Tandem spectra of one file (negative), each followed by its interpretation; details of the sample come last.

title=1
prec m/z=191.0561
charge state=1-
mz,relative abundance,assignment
149.9315,3,
111.0085,12,C5H3O3- loss of C2H8O3
102.9485,34,
99.0085,100,C4H3O3- loss of C3H8O3
87.0085,8,C3H3O3-
85.0292,6,C4H5O2-
73.0291,5,C3H5O2-
61.9881,4,
61.0125,3,
59.0136,12,C2H3O2-
58.9586,20,
56.9429,4,
55.0187,7,C3H3O-
END
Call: Ion formula C7H11O6-; adduct and structure open. Confidence 1.00. Retention 3.6 min. Energy setting: 35.

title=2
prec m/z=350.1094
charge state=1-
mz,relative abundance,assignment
282.0842,2,
170.0455,9,C7H8NO4-
150.0418,6,
100.0402,3,
98.0608,14,C5H8NO-
87.0085,100,C3H3O3-
73.0293,1,
END
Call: C13H20NO10-; most likely C13H21NO10 as [M-H]-. No structure assigned. Confidence 0.97. Retention 3.7 min. Energy setting: 35.
Ranked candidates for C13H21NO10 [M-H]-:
- 47% N-Acetyl-9-O-acetylneuraminic acid, CC(=O)NC1C(O)CC(O)(C(=O)O)OC1C(O)C(O)COC(C)=O
- 10% 7-O-Acetyl-N-acetylneuraminic acid, CC(=O)NC1C(O)CC(O)(C(=O)O)OC1C(OC(C)=O)C(O)CO
- 5% CC(=O)NC(C(O)CC(=O)C(=O)O)C(O)C(O)C(O)COC(C)=O
- 4% CC(=O)NC1C(O)CC(O)(C(=O)O)OC1C(O)C(CO)OC(C)=O
- 3% CC(=O)NC1C(OC(C)=O)CC(O)(C(=O)O)OC1C(O)C(O)CO
- 31% none of these

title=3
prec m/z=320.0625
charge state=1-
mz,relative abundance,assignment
302.0519,1,
284.0416,3,
240.0511,17,C10H10NO6- loss of CH4O4
216.0508,2,
196.0610,2,
172.0610,2,
146.0456,2,
128.0715,1,
128.0350,23,C5H6NO3-
111.0084,9,C5H3O3-
110.0244,100,C5H4NO2-
86.0244,6,C3H4NO2-
84.0452,1,
END
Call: C11H14NO10-; most likely C11H15NO10 as [M-H]-. No structure assigned. Confidence 1.00. Retention 3.7 min. Energy setting: 35.
Ranked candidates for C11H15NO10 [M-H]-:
- 47% O=C(O)CCC(NC(=O)CC(O)(CC(=O)O)C(=O)O)C(=O)O
- 30% O=C(O)CCC(NC(=O)C(O)(CC(=O)O)CC(=O)O)C(=O)O
- 23% none of these

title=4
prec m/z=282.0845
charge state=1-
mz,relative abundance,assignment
282.0840,10,C10H12N5O5- (precursor)
263.3083,2,
230.0835,3,
150.0417,100,C5H4N5O- from *n1cnc2c(O)nc(=N)[nH]c21
133.0153,29,
126.0304,5,C4H4N3O2-
108.0200,11,C4H2N3O-
107.0360,5,C4H3N4-
74.8932,2,
62.0942,3,
END
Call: [M-H]-, C10H13N5O5, N=c1nc(O)c2ncn(C3OC(CO)C(O)C3O)c2[nH]1, Guanosine [level 2] No standard was run, so an isomer is possible. Retention 3.7 min. Energy setting: 35.

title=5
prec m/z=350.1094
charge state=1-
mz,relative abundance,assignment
337.7746,1,
282.0847,7,
267.0490,1,
184.9717,1,
170.0457,9,C7H8NO4-
150.0416,15,
149.8715,1,
133.0156,2,
126.0561,1,
101.0239,2,
100.0400,2,
98.0608,15,C5H8NO-
87.0084,100,C3H3O3-
73.0291,2,
71.0499,1,
55.0831,1,
END
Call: C13H20NO10-; most likely C13H21NO10 as [M-H]-. No structure assigned. Likely class: Organooxygen compounds. Confidence 0.97. Retention 3.8 min. Energy setting: 35.
Ranked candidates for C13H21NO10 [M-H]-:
- 47% N-Acetyl-9-O-acetylneuraminic acid, CC(=O)NC1C(O)CC(O)(C(=O)O)OC1C(O)C(O)COC(C)=O
- 10% 7-O-Acetyl-N-acetylneuraminic acid, CC(=O)NC1C(O)CC(O)(C(=O)O)OC1C(OC(C)=O)C(O)CO
- 5% CC(=O)NC(C(O)CC(=O)C(=O)O)C(O)C(O)C(O)COC(C)=O
- 4% CC(=O)NC1C(O)CC(O)(C(=O)O)OC1C(O)C(CO)OC(C)=O
- 3% CC(=O)NC1C(OC(C)=O)CC(O)(C(=O)O)OC1C(O)C(O)CO
- 31% none of these

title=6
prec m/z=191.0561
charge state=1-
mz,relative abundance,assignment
153.1121,3,
146.9381,3,
127.8449,3,
111.0085,12,C5H3O3- loss of C2H8O3
102.9485,26,
99.0084,100,C4H3O3- loss of C3H8O3
91.0398,6,C3H7O3-
87.0086,6,C3H3O3-
73.9560,3,
73.0292,6,C3H5O2-
61.9880,5,
59.0136,11,C2H3O2-
58.9587,12,
58.9559,3,
56.9430,5,
55.0186,10,C3H3O-
END
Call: Ion formula C7H11O6-; adduct and structure open. Confidence 1.00. Retention 3.8 min. Energy setting: 35.

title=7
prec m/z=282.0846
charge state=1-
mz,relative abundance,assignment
282.0838,9,C10H12N5O5- (precursor)
150.0417,100,C5H4N5O- from *n1cnc2c(O)nc(=N)[nH]c21
133.0152,34,
126.0306,5,C4H4N3O2-
118.9284,1,
108.0198,9,C4H2N3O-
107.0359,5,C4H3N4-
60.0495,1,
END
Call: Putatively Guanosine (C10H13N5O5, [M-H]-): N=c1nc(O)c2ncn(C3OC(CO)C(O)C3O)c2[nH]1. Retention 3.8 min. Energy setting: 35.

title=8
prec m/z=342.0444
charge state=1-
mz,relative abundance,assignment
342.0432,20,C11H13NNaO10- (precursor)
238.0330,40,C8H9NNaO6-
217.2284,12,
194.0431,77,C7H9NNaO4-
168.0277,28,C5H7NNaO4-
166.0480,72,C6H9NNaO3-
165.9027,9,
149.0870,9,
131.9120,8,
120.8507,10,
111.0084,12,C5H3O3-
75.0084,100,C2H3O3-
END
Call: C11H13NNaO10-; most likely C11H15NO10 as [M+Na-2H]-. No structure assigned. This ion alone may not settle the call. Confidence 0.93. Retention 3.8 min. Energy setting: 35.

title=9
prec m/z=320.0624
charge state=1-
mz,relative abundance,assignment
302.0513,2,
284.0405,1,
240.0510,20,C10H10NO6- loss of CH4O4
216.0512,2,
196.0614,2,
172.0611,3,
146.0456,2,
128.0713,1,
128.0350,22,C5H6NO3-
111.0084,10,C5H3O3-
110.0244,100,C5H4NO2-
86.0244,6,C3H4NO2-
END
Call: C11H14NO10-; most likely C11H15NO10 as [M-H]-. No structure assigned. Confidence 1.00. Retention 3.8 min. Energy setting: 35.
Ranked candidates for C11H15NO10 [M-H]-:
- 47% O=C(O)CCC(NC(=O)CC(O)(CC(=O)O)C(=O)O)C(=O)O
- 30% O=C(O)CCC(NC(=O)C(O)(CC(=O)O)CC(=O)O)C(=O)O
- 23% none of these

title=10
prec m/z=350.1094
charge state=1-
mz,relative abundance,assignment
282.0841,16,
170.0457,11,C7H8NO4-
150.0418,30,
133.0153,4,
100.0401,3,
98.0609,13,C5H8NO-
92.9314,1,
87.0084,100,C3H3O3-
73.0292,1,
71.0174,1,
END
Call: C13H20NO10-; most likely C13H21NO10 as [M-H]-. No structure assigned. Confidence 0.97. Retention 3.8 min. Energy setting: 35.
Ranked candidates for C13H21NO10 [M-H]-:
- 47% N-Acetyl-9-O-acetylneuraminic acid, CC(=O)NC1C(O)CC(O)(C(=O)O)OC1C(O)C(O)COC(C)=O
- 10% 7-O-Acetyl-N-acetylneuraminic acid, CC(=O)NC1C(O)CC(O)(C(=O)O)OC1C(OC(C)=O)C(O)CO
- 5% CC(=O)NC(C(O)CC(=O)C(=O)O)C(O)C(O)C(O)COC(C)=O
- 4% CC(=O)NC1C(O)CC(O)(C(=O)O)OC1C(O)C(CO)OC(C)=O
- 3% CC(=O)NC1C(OC(C)=O)CC(O)(C(=O)O)OC1C(O)C(O)CO
- 31% none of these

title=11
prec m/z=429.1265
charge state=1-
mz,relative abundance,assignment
429.1268,4,C16H21N4O10- (precursor)
385.9085,2,
279.1670,2,
245.1768,2,
151.0280,2,
135.0309,100,C5H3N4O-
92.0252,5,C4H2N3-
END
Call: C16H21N4O10-; most likely C16H22N4O10 as [M-H]-. No structure assigned. Confidence 0.74. Retention 3.9 min. Energy setting: 35.
Ranked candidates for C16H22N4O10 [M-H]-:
- 20% O=c1[nH]cnc2c1ncn2C1OC(CO)C(OC2OC(CO)C(O)C(O)C2O)C1O
- 5% O=c1[nH]cnc2c1ncn2C1OC(CO)C(O)C1OC1OC(CO)C(O)C(O)C1O
- 3% O=c1[nH]cnc2c1ncn2C1(C2OC(CO)C(O)C(O)C2O)OC(CO)C(O)C1O
- 72% none of these

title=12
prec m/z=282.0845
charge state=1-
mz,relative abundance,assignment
282.0840,10,C10H12N5O5- (precursor)
150.0417,100,C5H4N5O- from *n1cnc2c(O)nc(=N)[nH]c21
133.0152,30,
126.0305,5,C4H4N3O2-
108.0200,8,C4H2N3O-
107.0359,5,C4H3N4-
82.0408,1,C3H4N3-
END
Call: Level 2: Guanosine | C10H13N5O5 | [M-H]- | N=c1nc(O)c2ncn(C3OC(CO)C(O)C3O)c2[nH]1. Retention 3.9 min. Energy setting: 35.

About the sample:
Source: Homo sapiens
MS platform: Thermo Fusion Tribrid Orbitrap
Sample metadata: clinical group: ulcerative colitis; material: colon biopsy; treatment: after FMT-AID; factor: Post-FMT; chromatography: Reversed phase; ACQUITY UPLC CSH C18 (100 x 1 mm, 1.7 um); sample source: Biopsy
Dataset: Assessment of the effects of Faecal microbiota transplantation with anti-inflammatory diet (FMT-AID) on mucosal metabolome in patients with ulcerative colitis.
